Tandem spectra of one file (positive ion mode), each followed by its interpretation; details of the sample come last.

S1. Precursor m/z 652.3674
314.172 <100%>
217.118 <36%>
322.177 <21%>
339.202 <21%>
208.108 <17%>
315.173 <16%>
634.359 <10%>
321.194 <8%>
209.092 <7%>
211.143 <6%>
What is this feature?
Ion C30H50N7O9+, likely [M+H]+ of C30H49N7O9; structure open. Likely class: Polypeptides. Retention 2.1 min.
Annotated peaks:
- m/z 208.108 C10H14N3O2+
- m/z 209.092 C10H13N2O3+
- m/z 211.143 C11H19N2O2+
- m/z 634.359 C30H48N7O8+ (loss of H2O)
Structure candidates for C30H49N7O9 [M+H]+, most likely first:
- CC(C)CC(NC(=O)C1CCCN1C(=O)C(N)CCC(N)=O)C(=O)N1CCCC1C(=O)N1CCCC1C(=O)NC(C(=O)O)C(C)O (in silico): 0.16
- something else: 0.84

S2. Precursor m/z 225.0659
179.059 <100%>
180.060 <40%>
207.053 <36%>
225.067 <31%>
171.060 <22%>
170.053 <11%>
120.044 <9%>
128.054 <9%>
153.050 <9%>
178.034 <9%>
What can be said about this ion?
[M+H]+ of C13H8N2O2: phenazine-1-carboxylic acid, O=C(O)c1cccc2nc3ccccc3nc12. Likely class: Diazanaphthalenes. Retention 2.8 min.
Annotated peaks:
- m/z 120.044 C7H6NO+
- m/z 179.059 C12H7N2+ (loss of CH2O2)
- m/z 207.053 C13H7N2O+ (loss of H2O)
- m/z 225.067 C13H9N2O2+ (precursor)
Structure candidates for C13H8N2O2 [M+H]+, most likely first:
- phenazine-1-carboxylic acid, O=C(O)c1cccc2nc3ccccc3nc12: 0.94
- something else: 0.06

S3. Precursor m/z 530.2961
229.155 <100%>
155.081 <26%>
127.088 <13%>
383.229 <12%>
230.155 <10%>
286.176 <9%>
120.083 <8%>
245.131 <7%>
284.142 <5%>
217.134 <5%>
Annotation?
Ion C27H40N5O6+, likely [M+H]+ of C27H39N5O6; structure open. Likely class: Polypeptides. Retention 2.7 min.
Annotated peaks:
- m/z 120.083 C8H10N+
- m/z 127.088 C6H11N2O+
- m/z 155.081 C7H11N2O2+
- m/z 217.134 C13H17N2O+
- m/z 229.155 C11H21N2O3+
- m/z 230.155 C15H20NO+
- m/z 286.176 C13H24N3O4+
Structure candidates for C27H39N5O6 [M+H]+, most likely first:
- CCC(C)C(NC(=O)C1CCCN1C(=O)C(Cc1ccccc1)NC(=O)C1CCCN1C(=O)CN)C(=O)O: 0.49
- CC(C)CC(NC(=O)C1CCCN1C(=O)C(Cc1ccccc1)NC(=O)C1CCCN1C(=O)CN)C(=O)O: 0.21
- something else: 0.30

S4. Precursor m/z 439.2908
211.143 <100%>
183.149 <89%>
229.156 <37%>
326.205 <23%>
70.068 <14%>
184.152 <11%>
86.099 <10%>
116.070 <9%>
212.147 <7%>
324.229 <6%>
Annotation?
Ion C22H39N4O5+, likely [M+H]+ of C22H38N4O5; structure open. Likely class: Polypeptides. Retention 2.7 min.
Annotated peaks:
- m/z 116.070 C5H10NO2+
- m/z 183.149 C10H19N2O+
- m/z 211.143 C11H19N2O2+
- m/z 229.156 C11H21N2O3+
- m/z 324.229 C17H30N3O3+
- m/z 326.205 C16H28N3O4+
Structure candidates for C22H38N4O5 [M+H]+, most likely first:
- CC(C)CC(N)C(=O)N1CCCC1C(=O)NC(CC(C)C)C(=O)N1CCCC1C(=O)O (in silico): 0.07
- CCC(C)C(N)C(=O)N1CCCC1C(=O)NC(CC(C)C)C(=O)N1CCCC1C(=O)O (in silico): 0.04
- CCC(C)C(NC(=O)C1CCCN1C(=O)C(N)CC(C)C)C(=O)N1CCCC1C(=O)O (in silico): 0.03
- something else: 0.86

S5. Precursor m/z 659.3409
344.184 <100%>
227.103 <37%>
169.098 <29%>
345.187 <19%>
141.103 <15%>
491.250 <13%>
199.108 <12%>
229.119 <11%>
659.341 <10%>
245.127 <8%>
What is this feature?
Ion C32H47N6O9+, likely [M+H]+ of C32H46N6O9; structure open. Likely class: Carboxylic acids and derivatives. Retention 2.7 min.
Annotated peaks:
- m/z 141.103 C7H13N2O+
- m/z 169.098 C8H13N2O2+
- m/z 199.108 C9H15N2O3+
- m/z 659.341 C32H47N6O9+ (precursor)
Structure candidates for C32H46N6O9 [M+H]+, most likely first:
- CC(N)C(=O)N1CCCC1C(=O)NC(Cc1ccccc1)C(=O)N1CCCC1C(=O)NC(CCC(=O)O)C(=O)NC(C(=O)O)C(C)C (in silico): 0.23
- something else: 0.77

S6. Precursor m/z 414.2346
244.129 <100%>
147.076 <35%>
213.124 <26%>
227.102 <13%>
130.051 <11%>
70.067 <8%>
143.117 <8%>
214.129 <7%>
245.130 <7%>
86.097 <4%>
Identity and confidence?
Ion C18H32N5O6+, likely [M+H]+ of C18H31N5O6; structure open. Likely class: Polypeptides. Retention 1.9 min.
Annotated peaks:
- m/z 86.097 C5H12N+
- m/z 130.051 C5H8NO3+
- m/z 143.117 C7H15N2O+
- m/z 147.076 C5H11N2O3+
- m/z 213.124 C10H17N2O3+
- m/z 227.102 C10H15N2O4+
- m/z 244.129 C10H18N3O4+
Structure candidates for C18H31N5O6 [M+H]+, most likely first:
- CCC(C)C(NC(=O)CN)C(=O)N1CCCC1C(=O)NC(CCC(N)=O)C(=O)O (in silico): 0.11
- CC(C)CC(NC(=O)CN)C(=O)N1CCCC1C(=O)NC(CCC(N)=O)C(=O)O (in silico): 0.05
- something else: 0.84

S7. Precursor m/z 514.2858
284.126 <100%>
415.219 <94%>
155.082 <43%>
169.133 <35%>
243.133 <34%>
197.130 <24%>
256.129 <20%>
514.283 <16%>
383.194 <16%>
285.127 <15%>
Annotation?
Ion C23H40N5O8+, likely [M+H]+ of C23H39N5O8; structure open. Retention 2.2 min.
Annotated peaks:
- m/z 155.082 C7H11N2O2+
- m/z 169.133 C9H17N2O+
- m/z 197.130 C10H17N2O2+
- m/z 256.129 C11H18N3O4+
- m/z 284.126 C12H18N3O5+
- m/z 415.219 C18H31N4O7+ (loss of C5H9NO)
- m/z 514.283 C23H40N5O8+ (precursor)

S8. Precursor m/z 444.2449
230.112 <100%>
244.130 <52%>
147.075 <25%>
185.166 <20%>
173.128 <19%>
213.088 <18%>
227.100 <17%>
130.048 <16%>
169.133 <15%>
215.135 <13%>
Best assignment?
Ion C19H34N5O7+, likely [M+H]+ of C19H33N5O7; structure open. Retention 1.9 min.
Annotated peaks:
- m/z 169.133 C9H17N2O+
- m/z 173.128 C8H17N2O2+
- m/z 185.166 C10H21N2O+
- m/z 213.088 C9H13N2O4+
- m/z 230.112 C9H16N3O4+
- m/z 244.130 C10H18N3O4+
Structure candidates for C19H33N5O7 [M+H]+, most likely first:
- CC(C)C(NC(=O)C(N)C(C)O)C(=O)N1CCCC1C(=O)NC(CCC(N)=O)C(=O)O (in silico): 0.08
- CCC(C)C(NC(=O)C(N)CO)C(=O)N1CCCC1C(=O)NC(CCC(N)=O)C(=O)O (in silico): 0.05
- something else: 0.87

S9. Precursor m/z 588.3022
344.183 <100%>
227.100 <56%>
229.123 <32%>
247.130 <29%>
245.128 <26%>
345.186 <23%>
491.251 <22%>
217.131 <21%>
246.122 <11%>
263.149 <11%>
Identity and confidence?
Ion C29H42N5O8+, likely [M+H]+ of C29H41N5O8; structure open. Likely class: Polypeptides. Retention 2.7 min.
Annotated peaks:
- m/z 229.123 C15H17O2+
- m/z 245.128 C14H17N2O2+
- m/z 491.251 C24H35N4O7+ (loss of C5H7NO)
Structure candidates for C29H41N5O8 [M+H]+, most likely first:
- CC(C)C(NC(=O)C(CCC(=O)O)NC(=O)C1CCCN1C(=O)C(Cc1ccccc1)NC(=O)C1CCCN1)C(=O)O (in silico): 0.18
- CC(C)C(NC(=O)C(CCC(=O)O)NC(=O)C1CCCN1C(=O)C1CCCN1C(=O)C(N)Cc1ccccc1)C(=O)O (in silico): 0.03
- something else: 0.79

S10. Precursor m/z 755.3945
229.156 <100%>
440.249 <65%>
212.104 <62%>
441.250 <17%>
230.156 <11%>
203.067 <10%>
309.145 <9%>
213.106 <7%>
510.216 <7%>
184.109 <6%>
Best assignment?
Ion C33H55N8O12+, likely [M+H]+ of C33H54N8O12; structure open. Retention 2.5 min.
Annotated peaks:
- m/z 184.109 C8H14N3O2+
- m/z 212.104 C9H14N3O3+
- m/z 230.156 C15H20NO+

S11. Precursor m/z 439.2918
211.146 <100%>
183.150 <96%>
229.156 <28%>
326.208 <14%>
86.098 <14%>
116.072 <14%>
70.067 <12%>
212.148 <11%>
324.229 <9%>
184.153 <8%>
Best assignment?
Ion C22H39N4O5+, likely [M+H]+ of C22H38N4O5; structure open. Likely class: Polypeptides. Retention 2.6 min.
Annotated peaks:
- m/z 70.067 C4H8N+
- m/z 86.098 C5H12N+
- m/z 116.072 C5H10NO2+
- m/z 183.150 C10H19N2O+
- m/z 229.156 C11H21N2O3+
- m/z 324.229 C17H30N3O3+
Structure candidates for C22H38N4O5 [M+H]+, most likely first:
- CC(C)CC(N)C(=O)N1CCCC1C(=O)NC(CC(C)C)C(=O)N1CCCC1C(=O)O (in silico): 0.07
- CCC(C)C(N)C(=O)N1CCCC1C(=O)NC(CC(C)C)C(=O)N1CCCC1C(=O)O (in silico): 0.04
- CCC(C)C(NC(=O)C1CCCN1C(=O)C(N)CC(C)C)C(=O)N1CCCC1C(=O)O (in silico): 0.03
- something else: 0.86

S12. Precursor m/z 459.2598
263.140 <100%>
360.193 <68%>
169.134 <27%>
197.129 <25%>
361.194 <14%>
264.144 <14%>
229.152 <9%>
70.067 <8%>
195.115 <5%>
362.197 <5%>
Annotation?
Ion C24H35N4O5+, likely [M+H]+ of C24H34N4O5; structure open. Likely class: Polypeptides. Retention 2.5 min.
Annotated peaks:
- m/z 70.067 C4H8N+
- m/z 169.134 C9H17N2O+
- m/z 197.129 C10H17N2O2+
- m/z 229.152 C11H21N2O3+
- m/z 360.193 C19H26N3O4+ (loss of C5H9NO)
Structure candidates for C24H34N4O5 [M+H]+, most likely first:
- CC(C)C(N)C(=O)N1CCCC1C(=O)N1CCCC1C(=O)NC(Cc1ccccc1)C(=O)O (in silico): 0.23
- something else: 0.77

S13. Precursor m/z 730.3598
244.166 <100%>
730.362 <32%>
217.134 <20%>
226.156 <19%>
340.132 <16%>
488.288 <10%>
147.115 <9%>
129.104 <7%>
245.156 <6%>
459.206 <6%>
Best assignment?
Ion C35H52N7O8S+, likely [M+H]+ of C35H51N7O8S; structure open. Likely class: Polypeptides. Retention 2.6 min.
Annotated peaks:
- m/z 129.104 C6H13N2O+
- m/z 147.115 C6H15N2O2+
- m/z 217.134 C13H17N2O+
- m/z 226.156 C11H20N3O2+
- m/z 244.166 C11H22N3O3+
- m/z 730.362 C35H52N7O8S+ (precursor)
Structure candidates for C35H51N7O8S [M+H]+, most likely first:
- CSCCC(NC(=O)C1CCC(=O)N1)C(=O)N1CCCC1C(=O)NC(Cc1ccccc1)C(=O)N1CCCC1C(=O)NC(CCCCN)C(=O)O (in silico): 0.22
- something else: 0.78

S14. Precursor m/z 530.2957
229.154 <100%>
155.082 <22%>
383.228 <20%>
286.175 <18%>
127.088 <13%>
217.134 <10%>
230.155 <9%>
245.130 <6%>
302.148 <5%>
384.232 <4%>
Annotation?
Ion C27H40N5O6+, likely [M+H]+ of C27H39N5O6; structure open. Likely class: Polypeptides. Retention 2.6 min.
Annotated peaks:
- m/z 127.088 C6H11N2O+
- m/z 155.082 C7H11N2O2+
- m/z 217.134 C13H17N2O+
- m/z 229.154 C11H21N2O3+
Structure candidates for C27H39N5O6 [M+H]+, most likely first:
- CCC(C)C(NC(=O)C1CCCN1C(=O)CNC(=O)C1CCCN1C(=O)C(N)Cc1ccccc1)C(=O)O: 0.30
- CC(C)CC(NC(=O)C1CCCN1C(=O)CNC(=O)C1CCCN1C(=O)C(N)Cc1ccccc1)C(=O)O (in silico): 0.07
- something else: 0.63

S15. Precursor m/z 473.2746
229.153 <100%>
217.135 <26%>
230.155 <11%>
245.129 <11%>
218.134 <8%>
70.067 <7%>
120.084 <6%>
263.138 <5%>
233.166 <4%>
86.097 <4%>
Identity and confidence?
Ion C25H37N4O5+, likely [M+H]+ of C25H36N4O5; structure open. Likely class: Polypeptides. Retention 2.8 min.
Annotated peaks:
- m/z 70.067 C4H8N+
- m/z 217.135 C13H17N2O+
- m/z 229.153 C11H21N2O3+
- m/z 233.166 C14H21N2O+
- m/z 245.129 C14H17N2O2+
Structure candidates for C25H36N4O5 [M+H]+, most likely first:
- CCC(C)C(NC(=O)C1CCCN1C(=O)C(Cc1ccccc1)NC(=O)C1CCCN1)C(=O)O (in silico): 0.19
- CC(C)CC(NC(=O)C1CCCN1C(=O)C(Cc1ccccc1)NC(=O)C1CCCN1)C(=O)O (in silico): 0.03
- something else: 0.78

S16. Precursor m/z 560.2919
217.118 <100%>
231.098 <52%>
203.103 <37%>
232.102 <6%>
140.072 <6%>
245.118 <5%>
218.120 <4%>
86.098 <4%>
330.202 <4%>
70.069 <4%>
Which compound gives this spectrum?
Ion C24H42N5O10+, likely [M+H]+ of C24H41N5O10; structure open. Likely class: Polypeptides. Retention 2.2 min.
Annotated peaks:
- m/z 86.098 C5H12N+
- m/z 140.072 C7H10NO2+
- m/z 203.103 C8H15N2O4+
- m/z 217.118 C9H17N2O4+
- m/z 231.098 C9H15N2O5+
- m/z 245.118 C15H17O3+
Structure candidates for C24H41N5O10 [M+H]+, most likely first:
- CCC(C)C(NC(=O)C(CCC(=O)O)NC(=O)C(N)C(C)O)C(=O)N1CCCC1C(=O)NC(C(=O)O)C(C)O (in silico): 0.12
- CC(C)CC(NC(=O)C(CCC(=O)O)NC(=O)C(N)C(C)O)C(=O)N1CCCC1C(=O)NC(C(=O)O)C(C)O (in silico): 0.07
- something else: 0.81

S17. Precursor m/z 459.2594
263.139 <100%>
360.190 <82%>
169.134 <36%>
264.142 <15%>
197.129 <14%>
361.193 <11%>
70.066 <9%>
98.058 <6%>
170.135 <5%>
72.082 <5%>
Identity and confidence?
Ion C24H35N4O5+, likely [M+H]+ of C24H34N4O5; structure open. Likely class: Polypeptides. Retention 2.5 min.
Annotated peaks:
- m/z 70.066 C4H8N+
- m/z 72.082 C4H10N+
- m/z 169.134 C9H17N2O+
- m/z 197.129 C10H17N2O2+
- m/z 263.139 C14H19N2O3+
- m/z 360.190 C19H26N3O4+ (loss of C5H9NO)
Structure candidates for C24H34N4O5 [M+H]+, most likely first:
- CC(C)C(N)C(=O)N1CCCC1C(=O)N1CCCC1C(=O)NC(Cc1ccccc1)C(=O)O (in silico): 0.23
- something else: 0.77

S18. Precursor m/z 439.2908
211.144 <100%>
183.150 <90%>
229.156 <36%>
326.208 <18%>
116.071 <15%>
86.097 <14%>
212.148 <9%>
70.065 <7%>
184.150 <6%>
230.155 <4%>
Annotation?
Ion C22H39N4O5+, likely [M+H]+ of C22H38N4O5; structure open. Likely class: Polypeptides. Retention 2.7 min.
Annotated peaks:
- m/z 70.065 C4H8N+
- m/z 86.097 C5H12N+
- m/z 116.071 C5H10NO2+
- m/z 183.150 C10H19N2O+
- m/z 211.144 C11H19N2O2+
- m/z 229.156 C11H21N2O3+
- m/z 230.155 C15H20NO+
Structure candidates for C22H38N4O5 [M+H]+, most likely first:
- CC(C)CC(N)C(=O)N1CCCC1C(=O)NC(CC(C)C)C(=O)N1CCCC1C(=O)O (in silico): 0.07
- CCC(C)C(N)C(=O)N1CCCC1C(=O)NC(CC(C)C)C(=O)N1CCCC1C(=O)O (in silico): 0.04
- CCC(C)C(NC(=O)C1CCCN1C(=O)C(N)CC(C)C)C(=O)N1CCCC1C(=O)O (in silico): 0.03
- something else: 0.86

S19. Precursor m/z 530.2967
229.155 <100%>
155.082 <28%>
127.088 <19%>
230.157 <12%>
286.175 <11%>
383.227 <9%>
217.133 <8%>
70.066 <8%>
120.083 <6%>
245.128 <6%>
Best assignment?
Ion C27H40N5O6+, likely [M+H]+ of C27H39N5O6; structure open. Likely class: Polypeptides. Retention 2.8 min.
Annotated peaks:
- m/z 70.066 C4H8N+
- m/z 120.083 C8H10N+
- m/z 127.088 C6H11N2O+
- m/z 155.082 C7H11N2O2+
- m/z 217.133 C13H17N2O+
- m/z 229.155 C11H21N2O3+
- m/z 245.128 C14H17N2O2+
Structure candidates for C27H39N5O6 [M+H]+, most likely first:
- CCC(C)C(NC(=O)C1CCCN1C(=O)C(Cc1ccccc1)NC(=O)C1CCCN1C(=O)CN)C(=O)O: 0.49
- CC(C)CC(NC(=O)C1CCCN1C(=O)C(Cc1ccccc1)NC(=O)C1CCCN1C(=O)CN)C(=O)O: 0.21
- something else: 0.30

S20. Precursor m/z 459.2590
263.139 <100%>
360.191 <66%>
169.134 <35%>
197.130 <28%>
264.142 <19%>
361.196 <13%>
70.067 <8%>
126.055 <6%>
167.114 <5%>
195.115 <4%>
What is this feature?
Ion C24H35N4O5+, likely [M+H]+ of C24H34N4O5; structure open. Likely class: Polypeptides. Retention 2.6 min.
Annotated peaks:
- m/z 126.055 C6H8NO2+
- m/z 167.114 C4H15N4O3+
- m/z 169.134 C9H17N2O+
- m/z 197.130 C10H17N2O2+
- m/z 263.139 C14H19N2O3+
- m/z 360.191 C19H26N3O4+ (loss of C5H9NO)
Structure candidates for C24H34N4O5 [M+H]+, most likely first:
- CC(C)C(N)C(=O)N1CCCC1C(=O)N1CCCC1C(=O)NC(Cc1ccccc1)C(=O)O (in silico): 0.23
- something else: 0.77

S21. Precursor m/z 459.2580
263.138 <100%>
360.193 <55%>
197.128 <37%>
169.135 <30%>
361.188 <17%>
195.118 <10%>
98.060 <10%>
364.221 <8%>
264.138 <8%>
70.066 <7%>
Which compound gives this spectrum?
Ion C24H35N4O5+, likely [M+H]+ of C24H34N4O5; structure open. Likely class: Polypeptides. Retention 2.6 min.
Annotated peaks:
- m/z 70.066 C4H8N+
- m/z 98.060 C5H8NO+
- m/z 169.135 C9H17N2O+
- m/z 195.118 C15H15+
- m/z 197.128 C10H17N2O2+
- m/z 263.138 C14H19N2O3+
- m/z 264.138 C18H18NO+
- m/z 360.193 C19H26N3O4+ (loss of C5H9NO)
- m/z 364.221 C19H30N3O4+ (loss of C5H5NO)
Structure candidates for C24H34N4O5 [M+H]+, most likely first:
- CC(C)C(N)C(=O)N1CCCC1C(=O)N1CCCC1C(=O)NC(Cc1ccccc1)C(=O)O (in silico): 0.23
- something else: 0.77

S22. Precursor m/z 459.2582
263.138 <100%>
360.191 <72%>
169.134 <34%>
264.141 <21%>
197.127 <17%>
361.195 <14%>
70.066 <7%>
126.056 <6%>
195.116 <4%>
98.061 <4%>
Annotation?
Ion C24H35N4O5+, likely [M+H]+ of C24H34N4O5; structure open. Likely class: Polypeptides. Retention 2.6 min.
Annotated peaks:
- m/z 70.066 C4H8N+
- m/z 98.061 C5H8NO+
- m/z 126.056 C6H8NO2+
- m/z 169.134 C9H17N2O+
- m/z 195.116 C15H15+
- m/z 197.127 C10H17N2O2+
- m/z 263.138 C14H19N2O3+
- m/z 360.191 C19H26N3O4+ (loss of C5H9NO)
Structure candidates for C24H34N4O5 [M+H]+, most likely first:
- CC(C)C(N)C(=O)N1CCCC1C(=O)N1CCCC1C(=O)NC(Cc1ccccc1)C(=O)O (in silico): 0.23
- something else: 0.77

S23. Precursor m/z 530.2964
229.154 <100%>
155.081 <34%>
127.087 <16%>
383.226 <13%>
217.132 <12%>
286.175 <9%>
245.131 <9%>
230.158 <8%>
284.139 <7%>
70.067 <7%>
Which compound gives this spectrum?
Ion C27H40N5O6+, likely [M+H]+ of C27H39N5O6; structure open. Likely class: Polypeptides. Retention 2.7 min.
Annotated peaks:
- m/z 70.067 C4H8N+
- m/z 127.087 C6H11N2O+
- m/z 155.081 C7H11N2O2+
- m/z 217.132 C13H17N2O+
- m/z 229.154 C11H21N2O3+
Structure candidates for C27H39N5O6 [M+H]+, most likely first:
- CCC(C)C(NC(=O)C1CCCN1C(=O)C(Cc1ccccc1)NC(=O)C1CCCN1C(=O)CN)C(=O)O: 0.49
- CC(C)CC(NC(=O)C1CCCN1C(=O)C(Cc1ccccc1)NC(=O)C1CCCN1C(=O)CN)C(=O)O: 0.21
- something else: 0.30

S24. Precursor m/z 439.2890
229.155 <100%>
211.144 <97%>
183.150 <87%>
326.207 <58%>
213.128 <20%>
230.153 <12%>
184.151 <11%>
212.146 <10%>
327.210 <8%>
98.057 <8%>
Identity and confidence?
Ion C22H39N4O5+, likely [M+H]+ of C22H38N4O5; structure open. Likely class: Polypeptides. Retention 2.4 min.
Annotated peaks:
- m/z 183.150 C10H19N2O+
- m/z 211.144 C11H19N2O2+
- m/z 213.128 C15H17O+
- m/z 229.155 C11H21N2O3+
- m/z 230.153 C15H20NO+
- m/z 326.207 C16H28N3O4+
Structure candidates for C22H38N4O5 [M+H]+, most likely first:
- CC(C)CC(N)C(=O)N1CCCC1C(=O)N1CCCC1C(=O)NC(CC(C)C)C(=O)O: 0.09
- CCC(C)C(N)C(=O)N1CCCC1C(=O)N1CCCC1C(=O)NC(CC(C)C)C(=O)O (in silico): 0.07
- CCC(C)C(NC(=O)C1CCCN1C(=O)C1CCCN1C(=O)C(N)CC(C)C)C(=O)O (in silico): 0.04
- CCC(C)C(N)C(=O)N1CCCC1C(=O)N1CCCC1C(=O)NC(C(=O)O)C(C)CC (in silico): 0.04
- something else: 0.76

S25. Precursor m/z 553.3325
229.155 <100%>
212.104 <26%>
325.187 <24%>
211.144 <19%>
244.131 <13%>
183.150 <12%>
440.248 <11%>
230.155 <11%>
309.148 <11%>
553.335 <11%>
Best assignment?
Ion C26H45N6O7+, likely [M+H]+ of C26H44N6O7; structure open. Retention 2.4 min.
Annotated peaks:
- m/z 183.150 C10H19N2O+
- m/z 211.144 C11H19N2O2+
- m/z 212.104 C9H14N3O3+
- m/z 229.155 C11H21N2O3+
- m/z 230.155 C15H20NO+
- m/z 309.148 C15H21N2O5+
- m/z 440.248 C20H34N5O6+
- m/z 553.335 C26H45N6O7+ (precursor)

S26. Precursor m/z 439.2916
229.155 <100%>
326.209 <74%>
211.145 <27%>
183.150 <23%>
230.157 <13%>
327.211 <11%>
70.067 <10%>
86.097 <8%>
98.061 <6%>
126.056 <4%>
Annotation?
Ion C22H39N4O5+, likely [M+H]+ of C22H38N4O5; structure open. Likely class: Polypeptides. Retention 2.5 min.
Annotated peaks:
- m/z 86.097 C5H12N+
- m/z 98.061 C5H8NO+
- m/z 183.150 C10H19N2O+
- m/z 211.145 C11H19N2O2+
- m/z 229.155 C11H21N2O3+
Structure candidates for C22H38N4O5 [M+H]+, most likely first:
- CC(C)CC(N)C(=O)N1CCCC1C(=O)N1CCCC1C(=O)NC(CC(C)C)C(=O)O: 0.13
- CCC(C)C(N)C(=O)N1CCCC1C(=O)N1CCCC1C(=O)NC(CC(C)C)C(=O)O (in silico): 0.06
- CCC(C)C(N)C(=O)N1CCCC1C(=O)N1CCCC1C(=O)NC(C(=O)O)C(C)CC (in silico): 0.05
- CCC(C)C(NC(=O)C1CCCN1C(=O)C1CCCN1C(=O)C(N)CC(C)C)C(=O)O (in silico): 0.04
- something else: 0.72

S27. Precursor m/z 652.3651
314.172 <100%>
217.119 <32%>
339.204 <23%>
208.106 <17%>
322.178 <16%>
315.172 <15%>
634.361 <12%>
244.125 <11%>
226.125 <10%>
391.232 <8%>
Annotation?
Ion C30H50N7O9+, likely [M+H]+ of C30H49N7O9; structure open. Likely class: Polypeptides. Retention 2.4 min.
Annotated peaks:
- m/z 244.125 C5H18N5O6+
- m/z 634.361 C30H48N7O8+ (loss of H2O)
Structure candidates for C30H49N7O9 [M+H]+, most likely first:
- CC(C)CC(NC(=O)C1CCCN1C(=O)C(N)CCC(N)=O)C(=O)N1CCCC1C(=O)N1CCCC1C(=O)NC(C(=O)O)C(C)O (in silico): 0.08
- CCC(C)C(NC(=O)C1CCCN1C(=O)C(N)CCC(N)=O)C(=O)N1CCCC1C(=O)N1CCCC1C(=O)NC(C(=O)O)C(C)O (in silico): 0.04
- something else: 0.88

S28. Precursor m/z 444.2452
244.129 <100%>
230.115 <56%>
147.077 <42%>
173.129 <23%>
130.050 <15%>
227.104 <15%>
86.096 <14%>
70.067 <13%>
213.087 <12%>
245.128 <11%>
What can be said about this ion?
Ion C19H34N5O7+, likely [M+H]+ of C19H33N5O7; structure open. Retention 1.8 min.
Annotated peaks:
- m/z 86.096 C5H12N+
- m/z 130.050 C5H8NO3+
- m/z 147.077 C5H11N2O3+
- m/z 173.129 C8H17N2O2+
- m/z 213.087 C9H13N2O4+
- m/z 244.129 C10H18N3O4+
Structure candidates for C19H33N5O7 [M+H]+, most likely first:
- CCC(C)C(NC(=O)C(N)CO)C(=O)N1CCCC1C(=O)NC(CCC(N)=O)C(=O)O (in silico): 0.09
- CC(C)CC(NC(=O)C(N)CO)C(=O)N1CCCC1C(=O)NC(CCC(N)=O)C(=O)O (in silico): 0.06
- something else: 0.85

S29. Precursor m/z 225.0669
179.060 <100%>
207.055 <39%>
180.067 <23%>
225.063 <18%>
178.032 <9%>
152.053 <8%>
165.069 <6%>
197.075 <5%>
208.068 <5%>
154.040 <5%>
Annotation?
[M+H]+ of C13H8N2O2: phenazine-1-carboxylic acid, O=C(O)c1cccc2nc3ccccc3nc12. Likely class: Diazanaphthalenes. Retention 2.8 min.
Annotated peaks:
- m/z 179.060 C12H7N2+ (loss of CH2O2)
- m/z 207.055 C13H7N2O+ (loss of H2O)
- m/z 225.063 C13H9N2O2+ (precursor)
Structure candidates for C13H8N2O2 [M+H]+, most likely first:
- phenazine-1-carboxylic acid, O=C(O)c1cccc2nc3ccccc3nc12: 0.93
- something else: 0.07

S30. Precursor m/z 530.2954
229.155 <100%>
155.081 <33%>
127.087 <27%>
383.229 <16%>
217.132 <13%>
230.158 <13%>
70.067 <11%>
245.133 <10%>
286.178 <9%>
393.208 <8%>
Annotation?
Ion C27H40N5O6+, likely [M+H]+ of C27H39N5O6; structure open. Likely class: Polypeptides. Retention 2.6 min.
Annotated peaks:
- m/z 127.087 C6H11N2O+
- m/z 155.081 C7H11N2O2+
- m/z 217.132 C13H17N2O+
- m/z 229.155 C11H21N2O3+
- m/z 245.133 C19H17+
Structure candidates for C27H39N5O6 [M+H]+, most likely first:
- CCC(C)C(NC(=O)C1CCCN1C(=O)CNC(=O)C1CCCN1C(=O)C(N)Cc1ccccc1)C(=O)O: 0.38
- CC(C)CC(NC(=O)C1CCCN1C(=O)CNC(=O)C1CCCN1C(=O)C(N)Cc1ccccc1)C(=O)O (in silico): 0.12
- something else: 0.50

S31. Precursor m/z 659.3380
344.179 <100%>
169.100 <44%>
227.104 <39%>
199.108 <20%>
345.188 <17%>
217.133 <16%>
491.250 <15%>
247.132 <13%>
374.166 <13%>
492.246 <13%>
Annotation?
Ion C32H47N6O9+, likely [M+H]+ of C32H46N6O9; structure open. Likely class: Carboxylic acids and derivatives. Retention 2.8 min.
Annotated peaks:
- m/z 169.100 C13H13+
- m/z 199.108 C9H15N2O3+
- m/z 217.133 C13H17N2O+
- m/z 374.166 C14H24N5O7+
Structure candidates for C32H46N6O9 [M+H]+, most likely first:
- CC(N)C(=O)N1CCCC1C(=O)NC(Cc1ccccc1)C(=O)N1CCCC1C(=O)NC(CCC(=O)O)C(=O)NC(C(=O)O)C(C)C (in silico): 0.23
- something else: 0.77

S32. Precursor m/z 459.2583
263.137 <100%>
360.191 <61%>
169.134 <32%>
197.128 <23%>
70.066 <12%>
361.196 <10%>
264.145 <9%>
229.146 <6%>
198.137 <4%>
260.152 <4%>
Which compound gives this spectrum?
Ion C24H35N4O5+, likely [M+H]+ of C24H34N4O5; structure open. Likely class: Polypeptides. Retention 2.5 min.
Annotated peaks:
- m/z 70.066 C4H8N+
- m/z 169.134 C9H17N2O+
- m/z 197.128 C10H17N2O2+
- m/z 229.146 C13H17N4+
- m/z 360.191 C19H26N3O4+ (loss of C5H9NO)
Structure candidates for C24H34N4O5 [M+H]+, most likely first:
- CC(C)C(N)C(=O)N1CCCC1C(=O)N1CCCC1C(=O)NC(Cc1ccccc1)C(=O)O (in silico): 0.23
- something else: 0.77

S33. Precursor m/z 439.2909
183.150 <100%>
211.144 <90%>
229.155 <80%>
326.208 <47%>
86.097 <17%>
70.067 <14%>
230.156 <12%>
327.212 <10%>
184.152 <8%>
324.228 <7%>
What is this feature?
Ion C22H39N4O5+, likely [M+H]+ of C22H38N4O5; structure open. Likely class: Polypeptides. Retention 2.6 min.
Annotated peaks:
- m/z 70.067 C4H8N+
- m/z 86.097 C5H12N+
- m/z 183.150 C10H19N2O+
- m/z 211.144 C11H19N2O2+
- m/z 229.155 C11H21N2O3+
- m/z 324.228 C17H30N3O3+
Structure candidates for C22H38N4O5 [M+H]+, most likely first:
- CC(C)CC(N)C(=O)N1CCCC1C(=O)N1CCCC1C(=O)NC(CC(C)C)C(=O)O: 0.09
- CCC(C)C(N)C(=O)N1CCCC1C(=O)N1CCCC1C(=O)NC(CC(C)C)C(=O)O (in silico): 0.07
- CCC(C)C(NC(=O)C1CCCN1C(=O)C1CCCN1C(=O)C(N)CC(C)C)C(=O)O (in silico): 0.04
- CCC(C)C(N)C(=O)N1CCCC1C(=O)N1CCCC1C(=O)NC(C(=O)O)C(C)CC (in silico): 0.04
- something else: 0.76

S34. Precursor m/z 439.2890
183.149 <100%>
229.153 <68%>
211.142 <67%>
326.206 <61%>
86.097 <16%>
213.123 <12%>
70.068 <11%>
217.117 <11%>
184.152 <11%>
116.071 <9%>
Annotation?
Ion C22H39N4O5+, likely [M+H]+ of C22H38N4O5; structure open. Likely class: Polypeptides. Retention 2.4 min.
Annotated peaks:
- m/z 86.097 C5H12N+
- m/z 116.071 C5H10NO2+
- m/z 183.149 C10H19N2O+
- m/z 213.123 C10H17N2O3+
- m/z 217.117 C9H17N2O4+
- m/z 229.153 C11H21N2O3+
- m/z 326.206 C16H28N3O4+
Structure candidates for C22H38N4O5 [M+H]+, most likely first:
- CC(C)CC(N)C(=O)N1CCCC1C(=O)N1CCCC1C(=O)NC(CC(C)C)C(=O)O: 0.09
- CCC(C)C(N)C(=O)N1CCCC1C(=O)N1CCCC1C(=O)NC(CC(C)C)C(=O)O (in silico): 0.07
- CCC(C)C(NC(=O)C1CCCN1C(=O)C1CCCN1C(=O)C(N)CC(C)C)C(=O)O (in silico): 0.04
- CCC(C)C(N)C(=O)N1CCCC1C(=O)N1CCCC1C(=O)NC(C(=O)O)C(C)CC (in silico): 0.04
- something else: 0.76

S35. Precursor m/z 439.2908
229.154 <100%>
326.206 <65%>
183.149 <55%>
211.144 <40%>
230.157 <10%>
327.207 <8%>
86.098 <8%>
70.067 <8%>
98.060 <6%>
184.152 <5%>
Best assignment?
Ion C22H39N4O5+, likely [M+H]+ of C22H38N4O5; structure open. Likely class: Polypeptides. Retention 2.5 min.
Annotated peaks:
- m/z 98.060 C5H8NO+
- m/z 183.149 C10H19N2O+
- m/z 211.144 C11H19N2O2+
- m/z 229.154 C11H21N2O3+
- m/z 326.206 C16H28N3O4+
Structure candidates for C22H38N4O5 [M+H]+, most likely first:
- CC(C)CC(N)C(=O)N1CCCC1C(=O)N1CCCC1C(=O)NC(CC(C)C)C(=O)O: 0.13
- CCC(C)C(N)C(=O)N1CCCC1C(=O)N1CCCC1C(=O)NC(CC(C)C)C(=O)O (in silico): 0.06
- CCC(C)C(N)C(=O)N1CCCC1C(=O)N1CCCC1C(=O)NC(C(=O)O)C(C)CC (in silico): 0.05
- CCC(C)C(NC(=O)C1CCCN1C(=O)C1CCCN1C(=O)C(N)CC(C)C)C(=O)O (in silico): 0.04
- something else: 0.72

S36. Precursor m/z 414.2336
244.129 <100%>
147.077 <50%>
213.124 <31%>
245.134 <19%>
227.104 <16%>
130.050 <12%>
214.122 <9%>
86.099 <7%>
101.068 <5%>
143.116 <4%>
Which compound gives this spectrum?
Ion C18H32N5O6+, likely [M+H]+ of C18H31N5O6; structure open. Likely class: Polypeptides. Retention 1.9 min.
Annotated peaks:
- m/z 130.050 C5H8NO3+
- m/z 147.077 C5H11N2O3+
- m/z 213.124 C10H17N2O3+
- m/z 214.122 C14H16NO+
- m/z 244.129 C10H18N3O4+
Structure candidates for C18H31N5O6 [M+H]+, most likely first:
- CCC(C)C(NC(=O)CN)C(=O)N1CCCC1C(=O)NC(CCC(N)=O)C(=O)O (in silico): 0.11
- CC(C)CC(NC(=O)CN)C(=O)N1CCCC1C(=O)NC(CCC(N)=O)C(=O)O (in silico): 0.10
- something else: 0.79

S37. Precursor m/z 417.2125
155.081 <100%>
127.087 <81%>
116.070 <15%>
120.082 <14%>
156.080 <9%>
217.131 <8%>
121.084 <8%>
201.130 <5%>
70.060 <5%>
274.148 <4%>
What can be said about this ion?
Ion C21H29N4O5+, likely [M+H]+ of C21H28N4O5; structure open. Likely class: Polypeptides. Retention 2.4 min.
Annotated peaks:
- m/z 116.070 C5H10NO2+
- m/z 120.082 C8H10N+
- m/z 127.087 C6H11N2O+
- m/z 155.081 C7H11N2O2+
- m/z 156.080 C11H10N+
- m/z 201.130 C14H17O+
Structure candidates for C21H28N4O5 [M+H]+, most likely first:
- NCC(=O)N1CCCC1C(=O)NC(Cc1ccccc1)C(=O)N1CCCC1C(=O)O (in silico): 0.18
- something else: 0.82

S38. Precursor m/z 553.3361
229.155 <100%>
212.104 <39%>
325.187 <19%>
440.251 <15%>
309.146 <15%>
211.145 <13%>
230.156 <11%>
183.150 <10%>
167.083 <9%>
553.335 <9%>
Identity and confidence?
Ion C26H45N6O7+, likely [M+H]+ of C26H44N6O7; structure open. Retention 2.5 min.
Annotated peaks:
- m/z 167.083 C8H11N2O2+
- m/z 183.150 C10H19N2O+
- m/z 211.145 C11H19N2O2+
- m/z 212.104 C9H14N3O3+
- m/z 229.155 C11H21N2O3+
- m/z 230.156 C15H20NO+
- m/z 309.146 C15H21N2O5+
- m/z 325.187 C15H25N4O4+
- m/z 553.335 C26H45N6O7+ (precursor)

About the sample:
Organism: Pseudomonas aeruginosa
Acquired on: microTOF LC
Strain: PA14
Extract: ethyl acetate/methanol
Genotype: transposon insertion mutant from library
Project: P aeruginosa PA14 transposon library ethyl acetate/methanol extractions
